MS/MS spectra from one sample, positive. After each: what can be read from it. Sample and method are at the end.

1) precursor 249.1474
{"peaks": [[95.085,4,"C7H11+"],[113.023,8,"C5H5O3+"],[121.101,9,"C9H13+"],[123.116,6,"C9H15+"],[145.100,3,"C11H13+"],[147.116,10,"C11H15+"],[161.132,3,"C12H17+ (loss of C3H4O3)"],[171.116,3,"C13H15+ (loss of C2H6O3)"],[179.069,10,"C10H11O3+ (loss of C5H10)"],[189.126,6,"C13H17O+ (loss of C2H4O2)"],[193.085,3,"C11H13O3+ (loss of C4H8)"],[207.137,28,"C13H19O2+ (loss of C2H2O)"],[231.136,6,"C15H19O2+ (loss of H2O)"],[249.147,100,"precursor"]]}
-> Ion formula C15H21O3+; adduct and structure open. Elutes at 8.1 min.

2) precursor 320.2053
{"peaks": [[85.028,17,"C4H5O2+"],[125.095,33,"C8H13O+"],[133.100,30,"C10H13+"],[161.095,25,"C11H13O+"],[179.106,41],[189.090,22,"C12H13O2+"],[203.127,68,"C10H19O4+"],[207.101,60,"C12H15O3+"],[211.132,55,"C12H19O3+"],[220.168,31,"C14H22NO+"],[225.111,42,"C12H17O4+ (loss of C3H13NO2)"],[239.126,100,"C13H19O4+ (loss of C2H11NO2)"],[243.158,72,"C13H23O4+ (loss of C2H7NO2)"],[271.153,24,"C14H23O5+ (loss of CH7NO)"]]}
-> Ion formula C15H30NO6+; adduct and structure open. Elutes at 8.2 min.

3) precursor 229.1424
{"peaks": [[81.069,29,"C6H9+"],[83.085,15,"C6H11+"],[95.085,28,"C7H11+"],[96.088,22],[105.069,14,"C8H9+"],[109.101,17,"C8H13+"],[110.104,16],[119.085,15,"C9H11+"],[123.116,19,"C9H15+"],[147.116,78,"C11H15+ (loss of CH6O4)"],[165.127,40,"C11H17O+ (loss of CH2O2 + H2O)"],[175.111,22,"C12H15O+ (loss of 3 H2O)"],[176.151,26],[229.142,100,"precursor"]]}
-> Tentative: FA 12:2;O2 (C12H20O4, [M+H]+). Elutes at 8.2 min.

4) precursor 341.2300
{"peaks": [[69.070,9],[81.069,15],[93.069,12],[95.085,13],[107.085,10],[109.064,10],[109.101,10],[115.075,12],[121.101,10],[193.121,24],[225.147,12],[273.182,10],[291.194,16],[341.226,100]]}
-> Not annotated. Elutes at 8.2 min.

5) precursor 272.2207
{"peaks": [[69.070,6,"C5H9+"],[81.069,8,"C6H9+"],[83.085,5,"C6H11+"],[95.085,12,"C7H11+"],[109.101,10,"C8H13+"],[121.100,7,"C9H13+"],[135.116,8,"C10H15+"],[152.143,7,"C10H18N+"],[191.178,8,"C14H23+ (loss of CH7NO3)"],[208.205,17,"C14H26N+ (loss of CH2O2 + H2O)"],[209.189,5,"C14H25O+ (loss of CH5NO2)"],[226.215,5,"C14H28NO+ (loss of CH2O2)"],[241.142,5],[254.210,100,"C15H28NO2+ (loss of H2O)"]]}
-> Likely formula C15H29NO3 ([M+H]+, ion C15H30NO3+). Elutes at 8.3 min.
Possible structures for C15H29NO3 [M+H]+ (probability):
- 15-amino-15-oxopentadecanoic acid, NC(=O)CCCCCCCCCCCCCC(=O)O (in silico) (16%)
- something else (84%)

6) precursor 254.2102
{"peaks": [[95.085,9,"C7H11+"],[100.112,11,"C6H14N+"],[109.101,6,"C8H13+"],[119.085,2,"C9H11+"],[136.111,13,"C9H14N+"],[137.095,11,"C9H13O+"],[138.091,4,"C8H12NO+"],[154.122,41,"C9H16NO+"],[194.153,39,"C12H20NO+ (loss of C3H8O)"],[198.080,5],[208.168,4,"C13H22NO+ (loss of C2H6O)"],[222.147,4],[236.200,4,"C15H26NO+ (loss of H2O)"],[254.210,100,"precursor"]]}
-> Best ion formula, uncertain: C15H28NO2+. Elutes at 8.1 min.

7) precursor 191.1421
{"peaks": [[93.069,13,"C7H9+ (loss of C6H10O)"],[95.085,12,"C7H11+ (loss of C6H8O)"],[97.064,13,"C6H9O+ (loss of C7H10)"],[105.069,10,"C8H9+ (loss of C5H10O)"],[107.085,16,"C8H11+ (loss of C5H8O)"],[121.100,31,"C9H13+ (loss of C4H6O)"],[131.085,15,"C10H11+ (loss of C3H8O)"],[133.100,26,"C10H13+ (loss of C3H6O)"],[135.080,62,"C9H11O+ (loss of C4H8)"],[145.100,10,"C11H13+ (loss of C2H6O)"],[147.116,32,"C11H15+ (loss of C2H4O)"],[149.132,73,"C11H17+ (loss of C2H2O)"],[173.132,58,"C13H17+ (loss of H2O)"],[191.142,100,"precursor"]]}
-> Ion formula C13H19O+; adduct and structure open. Elutes at 8.1 min.

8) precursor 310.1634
{"peaks": [[81.070,2],[93.069,3],[95.085,3],[107.085,4],[109.101,6,"C8H13+"],[110.104,3],[121.101,3],[190.122,100,"C12H16NO+"],[218.116,45,"C13H16NO2+ (loss of C3H8O3)"],[250.142,52,"C14H20NO3+ (loss of C2H4O2)"],[278.137,9,"C15H20NO4+ (loss of CH4O)"],[286.930,2],[292.194,4],[310.163,6,"precursor"]]}
-> Ion formula C16H24NO5+; adduct and structure open. Elutes at 8.3 min.

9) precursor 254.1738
{"peaks": [[69.070,13,"C5H9+"],[81.069,11,"C6H9+"],[95.085,21,"C7H11+"],[109.101,16,"C8H13+"],[121.101,10,"C9H13+"],[135.116,9,"C10H15+"],[152.143,9,"C10H18N+"],[154.122,16,"C9H16NO+"],[166.158,13,"C11H20N+ (loss of C3H4O3)"],[191.178,9],[194.153,100,"C12H20NO+ (loss of C2H4O2)"],[208.205,20],[222.147,9,"C13H20NO2+ (loss of CH4O)"],[254.174,16,"precursor"]]}
-> Ion formula C14H24NO3+; adduct and structure open. Elutes at 8.3 min.

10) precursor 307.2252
{"peaks": [[81.069,26,"C6H9+"],[93.069,21,"C7H9+"],[95.085,23,"C7H11+"],[105.069,20,"C8H9+"],[107.085,27,"C8H11+"],[109.101,21,"C8H13+"],[119.085,21,"C9H11+"],[123.080,19,"C8H11O+"],[163.111,20,"C11H15O+"],[205.121,100,"C13H17O2+"],[275.199,81,"C18H27O2+ (loss of CH4O)"],[289.178,32],[289.214,58,"C19H29O2+ (loss of H2O)"],[307.224,32,"precursor"]]}
-> Ion formula C19H31O3+; adduct and structure open. Elutes at 8.2 min.

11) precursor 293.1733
{"peaks": [[81.069,41,"C6H9+"],[95.085,16,"C7H11+"],[99.044,49,"C5H7O2+"],[109.064,61,"C7H9O+"],[109.101,16,"C8H13+"],[123.080,35,"C8H11O+"],[127.111,15,"C8H15O+"],[137.095,33,"C9H13O+"],[151.111,19,"C10H15O+"],[165.090,43,"C10H13O2+"],[183.101,100,"C10H15O3+"],[229.106,35],[275.201,18],[293.175,31,"precursor"]]}
-> Ion formula C17H25O4+; adduct and structure open. Elutes at 8.0 min.

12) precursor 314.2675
{"peaks": [[56.050,2],[69.070,7,"C5H9+"],[95.085,3],[109.101,6,"C8H13+"],[127.075,2],[128.143,86,"C8H18N+"],[137.096,2],[139.111,3],[154.122,27,"C9H16NO+"],[186.148,100,"C10H20NO2+"]]}
-> Likely formula C18H35NO3 ([M+H]+, ion C18H36NO3+). Elutes at 8.1 min.

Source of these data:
Source given for the study: environmental samples
Preparation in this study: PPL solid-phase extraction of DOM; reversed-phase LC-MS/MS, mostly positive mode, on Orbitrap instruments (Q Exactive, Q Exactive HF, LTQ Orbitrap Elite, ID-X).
Run details: extract: PPL solid-phase extraction; material: algae extract; method: laboratory 30
Data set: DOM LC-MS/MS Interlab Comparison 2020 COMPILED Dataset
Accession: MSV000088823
